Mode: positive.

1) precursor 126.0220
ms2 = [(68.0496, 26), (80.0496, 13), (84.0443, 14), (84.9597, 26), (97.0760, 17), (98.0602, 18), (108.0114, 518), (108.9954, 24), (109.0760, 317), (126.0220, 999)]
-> Fragment formulas: 108.9954 C2H5O3S+, 108.0114 C2H6NO2S+. [M+H]+ of C2H7NO3S: Taurine, NCCS(=O)(=O)O. Likely class: Organic sulfonic acids and derivatives. Estimated probability 0.97. Elutes at 20 s.
Structure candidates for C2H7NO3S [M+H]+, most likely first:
  Taurine, NCCS(=O)(=O)O: 97%
  something else: 3%

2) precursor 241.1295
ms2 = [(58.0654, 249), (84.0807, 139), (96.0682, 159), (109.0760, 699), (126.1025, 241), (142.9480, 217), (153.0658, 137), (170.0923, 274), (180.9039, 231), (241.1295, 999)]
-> C10H16N4O3, [M+H]+: Anserine or an isomer (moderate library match). Cn1cncc1CC(NC(=O)CCN)C(=O)O. Compound class: Peptidomimetics. Elutes at 21 s.

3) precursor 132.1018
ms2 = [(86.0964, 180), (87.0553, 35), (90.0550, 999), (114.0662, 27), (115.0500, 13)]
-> Fragments: 90.0550 C3H8NO2+, 86.0964 C5H12N+. C6H14NO2+; most likely C6H13NO2 as [M+H]+. No structure assigned. Likely class: Carboxylic acids and derivatives. Estimated probability 0.99. Elutes at 21 s.
Structure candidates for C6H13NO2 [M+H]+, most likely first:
  2-(propan-2-ylamino)propanoic acid, CC(C)NC(C)C(=O)O: 6%
  Leucine, CC(C)CC(N)C(=O)O: 5%
  something else: 89%

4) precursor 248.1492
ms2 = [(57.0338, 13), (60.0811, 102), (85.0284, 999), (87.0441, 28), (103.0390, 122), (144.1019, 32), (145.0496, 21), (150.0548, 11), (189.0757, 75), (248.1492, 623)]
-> Assigned ions: 189.0757 C8H13O5+, 144.1019 C7H14NO2+, 103.0390 C4H7O3+, 85.0284 C4H5O2+, 60.0811 C3H10N+. CAR 4:0;O, C11H21NO5, [M+H]+ (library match). (acylcarnitine). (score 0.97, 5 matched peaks). Elutes at 24 s.

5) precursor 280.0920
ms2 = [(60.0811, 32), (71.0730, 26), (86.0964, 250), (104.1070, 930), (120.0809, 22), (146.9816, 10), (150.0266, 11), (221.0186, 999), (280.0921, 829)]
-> Fragments: 221.0186 C5H11NaO6P+, 146.9816 C2H5NaO4P+, 104.1070 C5H14NO+, 86.0964 C5H12N+, 60.0811 C3H10N+. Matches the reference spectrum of Glycero-3-phosphocholine. Formula C8H20NO6P, ion [M+Na]+, structure C[N+](C)(C)CCOP(=O)([O-])OCC(O)CO. A positional isomer or stereoisomer could give the same spectrum. Compound class: Glycerophospholipids. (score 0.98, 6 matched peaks). Elutes at 25 s.

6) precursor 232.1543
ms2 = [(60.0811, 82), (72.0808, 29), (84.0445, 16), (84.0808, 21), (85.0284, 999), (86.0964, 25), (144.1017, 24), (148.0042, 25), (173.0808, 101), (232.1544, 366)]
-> Lipid: CAR 4:0 (C11H21NO4, [M+H]+). Branching and the place of the chain on the backbone are not determined. Elutes at 26 s.

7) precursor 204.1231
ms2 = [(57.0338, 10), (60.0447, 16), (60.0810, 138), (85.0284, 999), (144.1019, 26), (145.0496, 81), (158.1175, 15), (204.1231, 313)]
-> Assigned ions: 85.0284 C4H5O2+, 60.0810 C3H10N+. Composition C9H18NO4+; not identified further. Likely class: Carboxylic acids and derivatives. Estimated probability 1.00. Elutes at 26 s.

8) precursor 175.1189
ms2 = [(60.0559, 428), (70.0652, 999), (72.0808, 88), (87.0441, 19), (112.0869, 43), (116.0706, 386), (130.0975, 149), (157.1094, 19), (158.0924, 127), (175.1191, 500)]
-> The precursor loses H3N (ammonia) to 158.0924. Putatively Arginine (C6H14N4O2, [M+H]+): N=C(N)NCCCC(N)C(=O)O No standard was run, so an isomer is possible. Compound class: Organic acids and derivatives / Carboxylic acids and derivatives. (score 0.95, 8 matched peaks). Elutes at 27 s.

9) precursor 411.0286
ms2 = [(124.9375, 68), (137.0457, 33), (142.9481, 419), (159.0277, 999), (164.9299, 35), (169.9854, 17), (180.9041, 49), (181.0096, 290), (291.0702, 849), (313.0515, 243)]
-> Unassigned. Elutes at 28 s.

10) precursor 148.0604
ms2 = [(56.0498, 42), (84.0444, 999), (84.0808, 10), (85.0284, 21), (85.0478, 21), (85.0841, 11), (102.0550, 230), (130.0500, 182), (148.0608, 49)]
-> The precursor loses H2O (water) to 130.0500, CH2O2 (formic acid (or H2O + CO)) to 102.0550. Neutral formula C5H9NO4 ([M+H]+); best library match glutamic acid, SMILES C(=O)(O)C(N)CCC(=O)O. Class: Carboxylic acids and derivatives. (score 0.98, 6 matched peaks). Elutes at 33 s.

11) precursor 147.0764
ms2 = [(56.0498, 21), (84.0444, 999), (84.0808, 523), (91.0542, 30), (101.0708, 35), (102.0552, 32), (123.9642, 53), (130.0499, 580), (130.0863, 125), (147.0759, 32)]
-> The precursor loses H3N (ammonia) to 130.0499, CH2O2 (formic acid (or H2O + CO)) to 101.0708. Glutamine, C5H10N2O3, [M+H]+, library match (level 2). SMILES N=C(O)CCC(N)C(=O)O. Compound class: Carboxylic acids and derivatives. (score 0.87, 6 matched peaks). Elutes at 33 s.

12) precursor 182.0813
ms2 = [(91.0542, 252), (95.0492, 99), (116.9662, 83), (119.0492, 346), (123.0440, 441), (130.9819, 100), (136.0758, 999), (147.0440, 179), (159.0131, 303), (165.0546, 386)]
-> Assigned ions: 136.0758 C8H10NO+, 123.0440 C7H7O2+. Composition C9H12NO3+; not identified further. Likely class: Carboxylic acids and derivatives. Estimated probability 1.00. Elutes at 33 s.

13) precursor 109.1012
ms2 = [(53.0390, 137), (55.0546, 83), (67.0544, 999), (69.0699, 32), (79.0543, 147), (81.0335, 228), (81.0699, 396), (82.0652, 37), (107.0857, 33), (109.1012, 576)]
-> Main product ions: 81.0699 C6H9+, 67.0544 C5H7+. Composition C8H13+; not identified further. Estimated probability 1.00. Elutes at 34 s.

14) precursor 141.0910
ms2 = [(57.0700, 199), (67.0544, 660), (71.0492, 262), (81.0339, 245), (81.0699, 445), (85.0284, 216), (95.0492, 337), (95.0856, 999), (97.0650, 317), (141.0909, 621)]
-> Composition C8H13O2+; not identified further. Estimated probability 1.00. Elutes at 35 s.

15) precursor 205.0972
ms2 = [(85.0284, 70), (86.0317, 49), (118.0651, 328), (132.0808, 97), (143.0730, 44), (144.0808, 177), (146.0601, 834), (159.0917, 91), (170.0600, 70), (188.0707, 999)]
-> Peaks explained: 188.0707 C11H10NO2+, 146.0601 C9H8NO+, 118.0651 C8H8N+. [M+H]+ of Tryptophan (C11H12N2O2); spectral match. NC(Cc1c[nH]c2ccccc12)C(=O)O. Class: Organoheterocyclic compounds > Indoles and derivatives. Elutes at 36 s.

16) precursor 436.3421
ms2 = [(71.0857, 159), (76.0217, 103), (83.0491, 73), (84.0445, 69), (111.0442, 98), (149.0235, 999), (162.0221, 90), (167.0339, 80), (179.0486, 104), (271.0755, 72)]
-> Main product ions: 167.0339 C8H7O4+, 149.0235 C8H5O3+, 111.0442 C6H7O2+, 83.0491 C5H7O+, 71.0857 C5H11+. C26H46NO4+; most likely C26H42O4 as [M+NH4]+. No structure assigned. Likely class: Benzene and substituted derivatives. Estimated probability 0.94. Elutes at 36 s.

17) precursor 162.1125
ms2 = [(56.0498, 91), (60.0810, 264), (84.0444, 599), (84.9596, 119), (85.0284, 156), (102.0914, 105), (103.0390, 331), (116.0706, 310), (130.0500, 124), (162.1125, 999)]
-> Peaks explained: 116.0706 C5H10NO2+, 103.0390 C4H7O3+, 102.0914 C5H12NO+, 85.0284 C4H5O2+, 84.0444 C4H6NO+, 60.0810 C3H10N+. Composition C7H16NO3+; not identified further. Likely class: Organonitrogen compounds. Estimated probability 1.00. Elutes at 37 s.

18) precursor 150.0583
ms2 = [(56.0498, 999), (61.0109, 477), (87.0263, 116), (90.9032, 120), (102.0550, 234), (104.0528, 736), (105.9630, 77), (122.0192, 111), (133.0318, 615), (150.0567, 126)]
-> [M+H]+, C5H11NO2S, CSCCC(N)C(=O)O, Methionine [level 2] Stereochemistry is not determined. (Organic acids and derivatives / Carboxylic acids and derivatives). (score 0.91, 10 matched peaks). Elutes at 37 s.

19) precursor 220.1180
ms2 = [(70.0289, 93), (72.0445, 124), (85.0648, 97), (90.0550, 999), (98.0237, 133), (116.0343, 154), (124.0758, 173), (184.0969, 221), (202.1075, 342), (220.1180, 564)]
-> Fragments: 202.1075 C9H16NO4+, 184.0969 C9H14NO3+, 124.0758 C7H10NO+, 116.0343 C4H6NO3+, 98.0237 C4H4NO2+, 90.0550 C3H8NO2+. Neutral formula C9H17NO5 ([M+H]+); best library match pantothenic acid, SMILES CC(C)(CO)C(O)C(=O)NCCC(=O)O. Regioisomers cannot be ruled out by MS2. (Organic oxygen compounds > Organooxygen compounds). Elutes at 38 s.

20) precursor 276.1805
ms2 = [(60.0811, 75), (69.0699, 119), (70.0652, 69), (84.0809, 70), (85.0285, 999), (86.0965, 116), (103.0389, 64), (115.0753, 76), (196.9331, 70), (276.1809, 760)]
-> Fragments: 86.0965 C5H12N+, 85.0285 C4H5O2+, 69.0699 C5H9+. CAR 6:0;O, C13H25NO5, [M+H]+; acylcarnitine by its class-specific fragments. Elutes at 44 s.

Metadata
Sample origin: Mus musculus
Acquired on: Q Exactive
Preparation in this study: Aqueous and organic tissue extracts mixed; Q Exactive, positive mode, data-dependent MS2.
Method: Q Exactive, positive mode, ddMS2
Extract: aqueous and organic extracts mixed
Material: oesophagus tissue
Study: Mice GIMap Oesophagus Positive
Repository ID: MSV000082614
